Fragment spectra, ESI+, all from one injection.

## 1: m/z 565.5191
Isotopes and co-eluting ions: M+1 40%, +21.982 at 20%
81.070/15 [C6H9+]
83.085/18 [C6H11+]
95.085/19 [C7H11+]
97.101/16 [C7H13+]
121.101/16 [C9H13+]
135.117/20 [C10H15+]
247.242/36 [C18H31+]
265.252/100 [C18H33O+]
283.263/31 [C18H35O2+]
529.498/25 [C36H65O2+]
Which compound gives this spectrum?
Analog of DG 36:2; mass difference -56.0262, -C3H4O. (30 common, 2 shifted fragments) Likely C36H68O4, observed as [M+H]+. Treat the relationship as a lead only. RT 563 s. CE 35.

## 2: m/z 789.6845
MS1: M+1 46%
86.096/6 [C5H12N+]
125.000/6 [C2H6O4P+]
184.073/100 [C5H15NO4P+]
185.077/2
492.412/1
669.599/1
789.686/6 [C45H94N2O6P+ (precursor)]
Which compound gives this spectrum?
Level 3: SM 40:0;O2 | C45H93N2O6P | [M+H]+. RT 559 s. CE 35.

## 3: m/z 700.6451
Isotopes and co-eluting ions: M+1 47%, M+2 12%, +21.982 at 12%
95.086/5 [C7H11+]
264.271/15
265.255/5
265.274/11
282.281/27
283.285/21
300.292/8
647.622/11
665.633/28
683.643/100
What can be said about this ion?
Ion formula C42H86NO6+; adduct and structure open. RT 565 s. CE 35.

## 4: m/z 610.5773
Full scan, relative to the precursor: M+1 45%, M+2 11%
111.854/10
121.101/9 [C9H13+]
149.132/12 [C11H17+]
247.242/28 [C18H31+]
265.253/100 [C18H33O+]
282.279/9 [C18H36NO+]
283.263/70 [C18H35O2+]
310.311/10 [C20H40NO+]
529.499/31 [C36H65O2+]
547.509/28 [C36H67O3+]
Which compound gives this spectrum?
Ion formula C38H76NO4+; adduct and structure open. RT 564 s. CE 35.

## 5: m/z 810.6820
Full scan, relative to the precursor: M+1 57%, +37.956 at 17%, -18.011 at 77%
130.065/35 [C9H8N+]
262.253/50 [C18H32N+]
263.256/40
264.269/52 [C18H34N+]
265.272/100
266.276/40
453.359/47
632.624/59 [C46H80+•]
753.605/35
794.681/70
Annotation?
[M+H]+ of HexCer 42:2;O2, C48H91NO8 (rule-based lipid annotation). Sum composition; the individual chains are not resolved. RT 559 s. CE 35.

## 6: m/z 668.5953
85.101/1 [C6H13+]
87.044/1 [C4H7O2+]
89.060/6
133.086/3
134.089/1
177.112/1
221.138/1
650.608/1
668.595/100 [C42H79NNaO3+ (precursor)]
Annotation?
[M+Na]+ of Cer 42:3;O2, C42H79NO3. This ion alone may not settle the call. RT 562 s. CE 35.

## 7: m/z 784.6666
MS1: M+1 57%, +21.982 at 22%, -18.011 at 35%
236.237/6 [C16H30N+]
252.268/7 [C17H34N+]
264.268/100 [C18H34N+]
282.279/8 [C18H36NO+]
340.300/2
340.357/2
586.592/10 [C40H76NO+]
588.607/3
604.602/25 [C40H78NO2+]
766.655/25 [C46H88NO7+]
What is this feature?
Lipid: HexCer 18:1;O2/22:0 (C46H89NO8, [M+H]+). RT 557 s. CE 35.

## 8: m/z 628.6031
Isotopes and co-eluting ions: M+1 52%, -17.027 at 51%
89.060/26
133.086/21
252.269/8 [C17H34N+]
262.253/87 [C18H32N+]
264.269/100 [C18H34N+]
280.263/13 [C18H34NO+]
282.279/13 [C18H36NO+]
415.254/14
610.592/14 [C42H76NO+]
628.603/39 [C42H78NO2+ (precursor)]
What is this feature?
Ion formula C42H78NO2+; adduct and structure open. RT 563 s. CE 35.

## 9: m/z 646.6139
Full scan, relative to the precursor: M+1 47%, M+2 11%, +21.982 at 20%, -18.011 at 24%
82.065/9 [C5H8N+]
262.253/74 [C18H32N+]
263.256/100
264.257/12
264.268/42 [C18H34N+]
265.272/78
266.275/25
280.263/10 [C18H34NO+]
612.598/23
630.609/97
What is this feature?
Lipid: Cer 42:3;O2 (C42H79NO3, [M+H]+). RT 559 s. CE 35.

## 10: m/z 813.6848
87.044/7 [C4H7O2+]
89.060/24
125.000/6 [C2H6O4P+]
133.086/24
175.096/3
177.112/10
184.073/100 [C5H15NO4P+]
221.138/4
353.217/3
813.679/6 [C47H94N2O6P+ (precursor)]
What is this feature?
[M+H]+ of SM 42:2;O2, C47H93N2O6P. RT 562 s. CE 35.

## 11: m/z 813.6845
87.044/4
89.060/12
117.091/3
125.000/6 [C2H6O4P+]
133.086/15
177.112/7
184.073/100 [C5H15NO4P+]
221.138/4
615.514/2
813.687/4 [C47H94N2O6P+ (precursor)]
Which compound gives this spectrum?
[M+H]+ of SM 42:2;O2, C47H93N2O6P. RT 558 s. CE 35.

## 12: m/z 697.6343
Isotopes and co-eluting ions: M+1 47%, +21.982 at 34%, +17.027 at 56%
83.049/55 [C5H7O+]
85.065/23 [C5H9O+]
95.049/30 [C6H7O+]
97.101/7 [C7H13+]
111.117/5 [C8H15+]
113.060/100 [C6H9O2+]
173.081/61 [C8H13O4+]
309.278/5 [C20H37O2+]
369.352/6 [C27H45+]
627.619/12
What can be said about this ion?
Ion C43H85O6+; neutral C43H84O6, RDBE 2; structure open. RT 564 s. CE 35.

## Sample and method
Organism or sample type: Homo sapiens
Instrument: Obitrap ID-X Tribrid
Sample metadata: clinical group: deceased body donor; time: 834 days post-mortem; material: tibial bone; decomposition stage: Skeletonised; method: reversed-phase C18, positive ESI, lipidomics
Dataset: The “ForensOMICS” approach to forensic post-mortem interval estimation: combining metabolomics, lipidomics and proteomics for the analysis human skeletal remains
